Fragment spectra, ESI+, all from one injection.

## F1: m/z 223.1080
223.1090;3 [precursor],177.1024;15 [C10H13N2O+ loss of CH2O2],166.0863;38 [C9H12NO2+ from *NC(Cc1ccccc1)C(=O)O],149.0596;2 [C9H9O2+ from *C(Cc1ccccc1)C(=O)O],149.0232;1,131.0490;2 [C9H7O+ loss of C2H8N2O2],
120.0808;100 [C8H10N+ phenylalanine immonium],107.0493;2,103.0543;3 [C8H7+]
Best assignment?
[M+H]+, C11H14N2O3, NCC(=O)NC(Cc1ccccc1)C(=O)O, Glycyl-L-phenylalanine [level 2]. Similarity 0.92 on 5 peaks. Elutes at 191 s.

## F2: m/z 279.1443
219.0567;13,201.0467;10,163.0604;7 [C6H11O5+],149.0234;35 [C8H5O3+],145.0496;27 [C6H9O4+],127.0391;22 [C6H7O3+],
109.0285;7 [C6H5O2+],99.0805;81 [C6H11O+],99.0441;3,97.0284;21 [C5H5O2+],91.0391;4,85.0284;99 [C4H5O2+],
81.0699;100 [C6H9+],81.0337;4,79.0542;6 [C6H7+],69.0336;14 [C4H5O+],61.0286;7 [C2H5O2+],57.0338;5 [C3H5O+]
What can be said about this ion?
Likely formula C12H22O7 ([M+H]+, ion C12H23O7+). Elutes at 193 s.
Possible structures for C12H22O7 [M+H]+ (probability): OCC1OC(OC2CCC(O)CC2)C(O)C(O)C1O (14%); OCC1OC(OC2CCCCC2O)C(O)C(O)C1O (in silico) (9%); other (77%)

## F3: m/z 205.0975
205.0971;2 [precursor],188.0707;100 [C11H10NO2+ loss of NH3],178.0498;2,170.0602;6 [C11H8NO+ loss of H2O + NH3],160.0760;1 [C10H10NO+ loss of CH3NO],159.0917;9 [C10H11N2+ loss of CH2O2],
149.0234;1,146.0601;85 [C9H8NO+ loss of C2H5NO],144.0809;17 [C10H10N+ loss of CH3NO2],143.0730;4,142.0652;4 [C10H8N+ loss of CH5NO2],132.0809;9 [C9H10N+ loss of C2H3NO2],
130.0653;3 [C9H8N+ loss of C2H5NO2],118.0652;34 [C8H8N+ loss of C3H5NO2],117.0696;2 [C9H9+ loss of C2H4N2O2],115.0542;2 [C9H7+ loss of C2H6N2O2],74.0236;2 [C2H4NO2+]
Annotation?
[M+H]+ of Tryptophan (C11H12N2O2); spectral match. NC(Cc1c[nH]c2ccccc12)C(=O)O Ambiguous: O=C(O)CNCc1c[nH]c2ccccc12 fits too. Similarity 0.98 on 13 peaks. Elutes at 194 s.

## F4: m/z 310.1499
275.1122;13 [C12H19O7+ loss of H2O + NH3],257.1017;6 [C12H17O6+ loss of 2 H2O + NH3],177.0397;4,159.0288;27 [C6H7O5+],141.0183;77 [C6H5O4+],117.0912;2,
113.0234;6 [C5H5O3+],103.0388;4,99.0805;75 [C6H11O+],99.0079;2,97.0283;3,95.0128;24 [C5H3O2+],
85.0284;16 [C4H5O2+],81.0699;100 [C6H9+],79.0544;4 [C6H7+],73.0285;3,71.0128;2,57.0337;2
Annotation?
Likely formula C12H20O8 ([M+NH4]+, ion C12H24NO8+). Elutes at 195 s.
Possible structures for C12H20O8 [M+NH4]+ (probability): O=C(O)C1OC(OC2CCCCC2O)C(O)C(O)C1O (10%); O=C(O)C1OC(OC2CCC(O)CC2)C(O)C(O)C1O (in silico) (4%); other (86%)

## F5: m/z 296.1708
279.1433;15 [C12H23O7+ loss of NH3],243.1229;4,163.0602;16 [C6H11O5+],145.0496;41 [C6H9O4+],127.0390;25 [C6H7O3+],109.0285;9 [C6H5O2+],
99.0804;100 [C6H11O+],99.0441;4 [C5H7O2+],97.0284;21 [C5H5O2+],91.0392;5 [C3H7O3+],85.0284;93 [C4H5O2+],81.0699;86 [C6H9+],
81.0334;5 [C5H5O+],79.0542;3,73.0285;4,69.0335;12 [C4H5O+],61.0286;7 [C2H5O2+],57.0337;5 [C3H5O+]
Identity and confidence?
Likely formula C12H22O7 ([M+NH4]+, ion C12H26NO7+). Elutes at 195 s.
Possible structures for C12H22O7 [M+NH4]+ (probability): OCC1OC(OC2CCCCC2O)C(O)C(O)C1O (in silico) (14%); OCC1OC(OC2CCC(O)CC2)C(O)C(O)C1O (10%); other (76%)

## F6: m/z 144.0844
144.0842;100 [precursor],129.0607;2,116.0529;12 [C5H10NS+ loss of C2H4],115.0451;19,114.0371;1 [C5H8NS+ loss of C2H6],98.0965;2 [C6H12N+ loss of CH2S],
88.0216;2 [C3H6NS+ loss of C4H8],84.0809;1 [C5H10N+ loss of C2H4S]
Annotation?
The ion is C7H14NS+. Elutes at 195 s.
Possible structures (probability): 2-sec-Butyl-4,5-dihydrothiazole, CCC(C)C1=NCCS1 as [M+H]+ (26%); 3,3-diethyl-2H-1,3-thiazol-3-ium, CC[N+]1(CC)C=CSC1 as [M]+ (7%); 3-ethyl-4,5-dimethyl-2H-1,3-thiazole, CCN1CSC(C)=C1C as [M+H]+ (7%); CCC1=[N+](CC)CCS1 as [M]+ (in silico) (5%); other (55%)

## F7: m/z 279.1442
219.0571;9,201.0462;6,163.0604;8 [C6H11O5+],149.0234;22 [C8H5O3+],145.0497;29 [C6H9O4+],127.0391;20 [C6H7O3+],
109.0285;8 [C6H5O2+],99.0805;74 [C6H11O+],99.0440;3,97.0285;21 [C5H5O2+],91.0391;5 [C3H7O3+],85.0284;98 [C4H5O2+],
81.0699;100 [C6H9+],81.0335;6 [C5H5O+],79.0543;6 [C6H7+],69.0336;14 [C4H5O+],61.0287;9 [C2H5O2+],57.0338;5 [C3H5O+]
Identity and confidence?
Likely formula C12H22O7 ([M+H]+, ion C12H23O7+). Likely class: Organooxygen compounds. Elutes at 197 s.
Possible structures for C12H22O7 [M+H]+ (probability): OCC1OC(OC2CCC(O)CC2)C(O)C(O)C1O (14%); OCC1OC(OC2CCCCC2O)C(O)C(O)C1O (in silico) (9%); other (77%)

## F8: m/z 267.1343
267.1335;21 [precursor],249.1247;5,221.1287;7 [C12H17N2O2+ loss of CH2O2],203.1180;1 [C12H15N2O+ loss of CH2O2 + H2O],190.0506;2,166.0864;41 [C9H12NO2+ from *NC(Cc1ccccc1)C(=O)O],
162.0544;4,149.0598;2 [C9H9O2+ from *C(Cc1ccccc1)C(=O)O],120.0808;53 [C8H10N+ phenylalanine immonium],110.0602;3,107.0493;2,101.8719;1,
84.0445;4 [C4H6NO+],74.0601;100 [C3H8NO+],58.0654;4 [C3H8N+],57.0337;2 [C3H5O+],56.0498;17 [C3H6N+]
Identity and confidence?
Neutral formula C13H18N2O4 ([M+H]+); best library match H-Thr-Phe-OH, SMILES CC(O)C(N)C(=O)NC(Cc1ccccc1)C(=O)O. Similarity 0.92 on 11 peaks. Elutes at 197 s.

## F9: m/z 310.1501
275.1124;15 [C12H19O7+ loss of H2O + NH3],257.1020;5 [C12H17O6+ loss of 2 H2O + NH3],177.0397;3,159.0289;26 [C6H7O5+],141.0183;75 [C6H5O4+],131.0339;2,
123.0078;2,113.0234;5 [C5H5O3+],103.0391;4,99.0805;78 [C6H11O+],99.0076;2,97.0286;3,
95.0128;23 [C5H3O2+],85.0284;15 [C4H5O2+],81.0699;100 [C6H9+],79.0542;4 [C6H7+],73.0285;3,57.0337;2
What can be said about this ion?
Likely formula C12H20O8 ([M+NH4]+, ion C12H24NO8+). Elutes at 198 s.
Possible structures for C12H20O8 [M+NH4]+ (probability): O=C(O)C1OC(OC2CCCCC2O)C(O)C(O)C1O (10%); O=C(O)C1OC(OC2CCC(O)CC2)C(O)C(O)C1O (in silico) (4%); other (86%)

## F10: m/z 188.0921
188.0923;5 [precursor],170.0809;9 [C8H12NO3+ loss of H2O],146.0603;2,142.0864;38 [C7H12NO2+ loss of CH2O2],118.0655;2,113.0598;64 [C6H9O2+ loss of C2H5NO2],
85.0649;1,76.0393;100 [C2H6NO2+],71.0492;87 [C4H7O+],53.0025;2
Which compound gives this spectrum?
The ion is C8H14NO4+. Likely class: Carboxylic acids and derivatives. Elutes at 198 s.
Possible structures for C8H13NO4 [M+H]+ (probability): CCCC(=O)CC(=O)NCC(=O)O (in silico) (8%); 2-[[2-(oxolan-2-yl)acetyl]amino]acetic acid, O=C(O)CNC(=O)CC1CCCO1 (7%); other (85%)

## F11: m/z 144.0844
144.0842;100 [precursor],129.0608;1,116.0529;13 [C5H10NS+ loss of C2H4],115.0451;18,114.0371;1 [C5H8NS+ loss of C2H6],102.1276;1,
98.0964;2 [C6H12N+ loss of CH2S],88.0215;2 [C3H6NS+ loss of C4H8],84.0809;1 [C5H10N+ loss of C2H4S],82.0651;1,60.0031;1,57.0702;1
Best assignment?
The ion is C7H14NS+. Elutes at 198 s.
Possible structures (probability): 2-sec-Butyl-4,5-dihydrothiazole, CCC(C)C1=NCCS1 as [M+H]+ (26%); 3,3-diethyl-2H-1,3-thiazol-3-ium, CC[N+]1(CC)C=CSC1 as [M]+ (7%); 3-ethyl-4,5-dimethyl-2H-1,3-thiazole, CCN1CSC(C)=C1C as [M+H]+ (7%); CCC1=[N+](CC)CCS1 as [M]+ (in silico) (5%); other (55%)

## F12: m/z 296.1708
279.1437;12 [C12H23O7+ loss of NH3],243.1233;4,163.0601;19 [C6H11O5+],145.0497;41 [C6H9O4+],127.0390;26 [C6H7O3+],109.0284;8 [C6H5O2+],
99.0805;78 [C6H11O+],99.0442;5 [C5H7O2+],97.0285;21 [C5H5O2+],91.0390;5 [C3H7O3+],86.0963;7,85.0284;100 [C4H5O2+],
81.0699;75 [C6H9+],81.0335;5 [C5H5O+],73.0284;4,69.0336;15 [C4H5O+],61.0286;7 [C2H5O2+],57.0338;5 [C3H5O+]
What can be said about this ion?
The ion is C12H26NO7+. Elutes at 199 s.

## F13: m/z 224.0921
224.0939;2 [precursor],165.0547;4 [C9H9O3+ loss of C2H5NO],149.0599;3,121.0649;6 [C8H9O+],107.0492;100 [C7H7O+],93.0699;8 [C7H9+],
91.0542;2,79.0543;3,76.0393;36 [C2H6NO2+],58.0654;2
Identity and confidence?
The ion is C11H14NO4+. Elutes at 199 s.

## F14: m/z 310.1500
275.1127;15 [C12H19O7+ loss of H2O + NH3],257.1015;5 [C12H17O6+ loss of 2 H2O + NH3],177.0391;4,159.0288;26 [C6H7O5+],141.0183;76 [C6H5O4+],123.0078;2,
117.0912;2,113.0234;5 [C5H5O3+],103.0390;4,99.0804;81 [C6H11O+],99.0078;3,97.0286;3,
95.0127;25 [C5H3O2+],85.0283;13 [C4H5O2+],81.0699;100 [C6H9+],79.0541;3,73.0285;4,57.0336;2
Which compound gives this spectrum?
Likely formula C12H20O8 ([M+NH4]+, ion C12H24NO8+). Elutes at 202 s.
Possible structures for C12H20O8 [M+NH4]+ (probability): O=C(O)C1OC(OC2CCCCC2O)C(O)C(O)C1O (10%); O=C(O)C1OC(OC2CCC(O)CC2)C(O)C(O)C1O (in silico) (4%); other (86%)

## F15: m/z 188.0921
188.0916;6 [precursor],170.0812;9 [C8H12NO3+ loss of H2O],146.0604;2,142.0864;33 [C7H12NO2+ loss of CH2O2],113.0597;63 [C6H9O2+ loss of C2H5NO2],101.9900;2,
100.0755;2,88.0214;2,76.0393;100 [C2H6NO2+],71.0492;92 [C4H7O+],67.0544;2,57.0337;1,
55.0546;1,53.9831;1
What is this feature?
The ion is C8H14NO4+. Elutes at 202 s.
Possible structures for C8H13NO4 [M+H]+ (probability): CCCC(=O)CC(=O)NCC(=O)O (in silico) (8%); 2-[[2-(oxolan-2-yl)acetyl]amino]acetic acid, O=C(O)CNC(=O)CC1CCCO1 (7%); other (85%)

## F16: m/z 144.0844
144.0842;100 [precursor],129.0607;2,116.0529;13 [C5H10NS+ loss of C2H4],115.0451;16,114.0373;1 [C5H8NS+ loss of C2H6],102.1279;1,
98.0965;3 [C6H12N+ loss of CH2S],88.0215;2 [C3H6NS+ loss of C4H8],84.0809;1
Which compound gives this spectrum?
The ion is C7H14NS+. Elutes at 202 s.
Possible structures (probability): 2-sec-Butyl-4,5-dihydrothiazole, CCC(C)C1=NCCS1 as [M+H]+ (26%); 3,3-diethyl-2H-1,3-thiazol-3-ium, CC[N+]1(CC)C=CSC1 as [M]+ (7%); 3-ethyl-4,5-dimethyl-2H-1,3-thiazole, CCN1CSC(C)=C1C as [M+H]+ (7%); CCC1=[N+](CC)CCS1 as [M]+ (in silico) (5%); other (55%)

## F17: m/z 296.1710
279.1428;8 [C12H23O7+ loss of NH3],251.1025;6,243.1225;4 [C12H19O5+ loss of 2 H2O + NH3],163.0603;15 [C6H11O5+],145.0496;46 [C6H9O4+],127.0389;28 [C6H7O3+],
109.0284;7 [C6H5O2+],99.0805;55 [C6H11O+],99.0442;5 [C5H7O2+],97.0285;22 [C5H5O2+],91.0391;4 [C3H7O3+],87.0999;4,
86.0965;9,85.0284;100 [C4H5O2+],81.0699;61 [C6H9+],69.0336;12 [C4H5O+],61.0285;11 [C2H5O2+],57.0337;5 [C3H5O+]
Best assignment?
Likely formula C12H22O7 ([M+NH4]+, ion C12H26NO7+). Elutes at 202 s.
Possible structures for C12H22O7 [M+NH4]+ (probability): OCC1OC(OC2CCC(O)CC2)C(O)C(O)C1O (7%); OCC1OC(OC2CCCCC2O)C(O)C(O)C1O (in silico) (6%); other (87%)

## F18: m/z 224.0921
224.0933;2 [precursor],165.0545;4,149.0599;3,121.0648;6 [C8H9O+],107.0492;100 [C7H7O+],93.0699;7 [C7H9+],
91.0542;1,79.0543;3,76.0393;33 [C2H6NO2+],58.0654;2
Which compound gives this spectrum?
The ion is C11H14NO4+. Likely class: Carboxylic acids and derivatives. Elutes at 203 s.

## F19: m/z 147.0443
147.0441;82 [precursor],123.9643;6,119.0492;100 [C8H7O+ loss of CO],91.0543;64 [C7H7+ loss of C2O2],84.0808;2,65.0387;4,
64.9273;2
What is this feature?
The ion is C9H7O2+. Elutes at 204 s.

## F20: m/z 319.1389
159.0287;11 [C6H7O5+],143.1067;91 [C8H15O2+],141.0184;14 [C6H5O4+],131.0336;10 [C5H7O4+],125.0961;100 [C8H13O+],113.0232;25 [C5H5O3+],
107.0490;9 [C7H7O+],97.1013;80 [C7H13+],95.0129;8 [C5H3O2+],86.0964;8,85.0646;21 [C5H9O+],85.0284;54 [C4H5O2+],
83.0854;10 [C6H11+],73.0284;16 [C3H5O2+],71.0491;13 [C4H7O+],69.0699;7 [C5H9+],57.0337;62 [C3H5O+],55.0545;36 [C4H7+]
Identity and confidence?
The ion is C14H23O8+. Elutes at 204 s.

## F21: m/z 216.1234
216.1230;9 [precursor],198.1130;7 [C10H16NO3+ loss of H2O],152.1068;5 [C9H14NO+ loss of CH2O2 + H2O],141.0910;100 [C8H13O2+ loss of C2H5NO2],123.0806;26 [C8H11O+ loss of C2H7NO3],99.0804;64 [C6H11O+],
99.0440;10 [C5H7O2+],97.0648;60 [C6H9O+],95.0855;64 [C7H11+],95.0492;7 [C6H7O+],93.0699;7 [C7H9+],81.0699;21 [C6H9+],
79.0542;4 [C6H7+],76.0393;22 [C2H6NO2+],71.0493;7 [C4H7O+],69.0698;8,67.0543;17 [C5H7+],55.0545;6 [C4H7+]
Best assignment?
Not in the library, but it fragments like *N=CC(=O)O with * = one 8:1 acyl chain offset by +18.0106 = +H2O. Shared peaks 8, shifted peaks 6. That gives C10H18NO4+. Most simply water added: a hydrated form, or a less dehydrated ion of the same compound, position undetermined. The formula is firmer than the structure. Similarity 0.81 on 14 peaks. Elutes at 204 s.

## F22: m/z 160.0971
113.9638;2,85.0648;44 [C5H9O+ loss of C2H5NO2],76.0393;62 [C2H6NO2+ loss of C5H8O],57.0701;100 [C4H9+]
What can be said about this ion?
Likely formula C7H13NO3 ([M+H]+, ion C7H14NO3+). Elutes at 205 s.
Possible structures for C7H13NO3 [M+H]+ (probability): Gly-C5:0, CCCCC(=O)NCC(=O)O (20%); Isovalerylglycine, CC(C)CC(=O)NCC(=O)O (8%); other (72%)

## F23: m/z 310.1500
275.1121;14 [C12H19O7+ loss of H2O + NH3],257.1022;5 [C12H17O6+ loss of 2 H2O + NH3],177.0393;4,159.0289;26 [C6H7O5+],141.0183;76 [C6H5O4+],126.0220;4,
121.0282;3,113.0234;5 [C5H5O3+],103.0390;3,99.0805;84 [C6H11O+],99.0076;2,97.0285;3,
95.0128;23 [C5H3O2+],85.0284;14 [C4H5O2+],81.0699;100 [C6H9+],79.0543;4 [C6H7+],73.0284;3,57.0337;3
What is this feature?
Likely formula C12H20O8 ([M+NH4]+, ion C12H24NO8+). Elutes at 205 s.
Possible structures for C12H20O8 [M+NH4]+ (probability): O=C(O)C1OC(OC2CCCCC2O)C(O)C(O)C1O (10%); O=C(O)C1OC(OC2CCC(O)CC2)C(O)C(O)C1O (in silico) (4%); other (86%)

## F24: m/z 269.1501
224.0912;15 [C11H14NO4+ loss of C2H7N],189.0517;7,164.1069;9 [C10H14NO+],137.0977;5,120.0805;6 [C8H10N+],107.0492;100 [C7H7O+],
95.9374;6,84.0807;13 [C5H10N+],82.0655;6 [C5H8N+],81.0700;6 [C6H9+],79.0542;9 [C6H7+],76.0394;16 [C2H6NO2+]
Identity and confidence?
Best ion formula, uncertain: C13H21N2O4+. Elutes at 206 s.

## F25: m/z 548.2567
399.1507;13 [C16H23N4O8+],312.1192;22 [C13H18N3O6+],219.1342;33 [C9H19N2O4+],217.0813;12 [C8H13N2O5+],201.0872;21 [C8H13N2O4+],199.0712;14 [C8H11N2O4+],
183.0768;27 [C8H11N2O3+],173.1283;18 [C8H17N2O2+],173.0921;52 [C7H13N2O3+],171.0767;14 [C7H11N2O3+],155.0819;53 [C7H11N2O2+],132.1018;29 [C6H14NO2+],
130.0500;16 [C5H8NO3+],110.0601;14 [C6H8NO+],102.0550;100 [C4H8NO2+],86.0965;74 [C5H12N+],84.0444;82 [C4H6NO+],60.0446;22 [C2H6NO+]
Best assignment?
Likely formula C22H37N5O11 ([M+H]+, ion C22H38N5O11+). Elutes at 207 s.
Possible structures for C22H37N5O11 [M+H]+ (probability): CC(C)CC(NC(=O)C(CO)NC(=O)C(CCC(=O)O)NC(=O)C(C)NC(=O)C(N)CCC(=O)O)C(=O)O (in silico) (15%); other (85%)

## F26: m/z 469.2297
451.2177;11 [C21H31N4O7+ loss of H2O],447.8170;6,288.1540;24,283.1289;92 [C13H19N2O5+],265.1174;11 [C13H17N2O4+],187.1081;36 [C8H15N2O3+],
182.0812;23 [C9H12NO3+],165.0545;29 [C9H9O3+],159.1129;100 [C7H15N2O2+],136.0758;34 [C8H10NO+],114.0912;17 [C6H12NO+],87.0553;13 [C3H7N2O+],
86.0963;8 [C5H12N+],74.0601;71 [C3H8NO+],72.0807;72 [C4H10N+],70.0651;10 [C4H8N+],60.0445;17 [C2H6NO+],56.0499;9 [C3H6N+]
What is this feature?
Likely formula C21H32N4O8 ([M+H]+, ion C21H33N4O8+). Likely class: Polypeptides. Elutes at 207 s.
Possible structures for C21H32N4O8 [M+H]+ (probability): CC(C)C(NC(=O)C(N)CO)C(=O)NC(C(=O)NC(Cc1ccc(O)cc1)C(=O)O)C(C)O (in silico) (19%); other (81%)

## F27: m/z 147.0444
147.0441;82 [precursor],123.9647;1,119.0492;100 [C8H7O+ loss of CO],91.0542;64 [C7H7+ loss of C2O2],65.0387;4 [C5H5+ loss of C4H2O2]
What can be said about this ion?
The ion is C9H7O2+. Elutes at 207 s.

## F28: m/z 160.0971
160.0962;1 [precursor],131.9741;2,114.0914;1,113.9638;4,85.0648;49 [C5H9O+ loss of C2H5NO2],76.0393;72 [C2H6NO2+ loss of C5H8O],
72.9371;1,72.0808;2,57.0701;100 [C4H9+],56.9424;1,55.9346;1,53.0025;1
Best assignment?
Likely formula C7H13NO3 ([M+H]+, ion C7H14NO3+). Elutes at 208 s.
Possible structures for C7H13NO3 [M+H]+ (probability): Gly-C5:0, CCCCC(=O)NCC(=O)O (20%); Isovalerylglycine, CC(C)CC(=O)NCC(=O)O (8%); other (72%)

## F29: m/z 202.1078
202.1078;12 [precursor],184.0969;4,156.1019;4,145.0865;3,139.0755;1,127.0754;11 [C7H11O2+ loss of C2H5NO2],
109.0649;3,85.0648;100 [C5H9O+],81.0699;10 [C6H9+],79.0543;2,76.0394;13 [C2H6NO2+],67.0543;4,
57.0701;3,55.0545;1
Which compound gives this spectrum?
The ion is C9H16NO4+. Likely class: Carboxylic acids and derivatives. Elutes at 209 s.

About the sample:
Species: Mus musculus
Instrument: Q Exactive
This injection: time: day 61; method: C18 reverse phase, positive ESI, Q Exactive; material: feces; extract: methanol-water (4:1); treatment: normal chow diet (control); health: healthy
Project: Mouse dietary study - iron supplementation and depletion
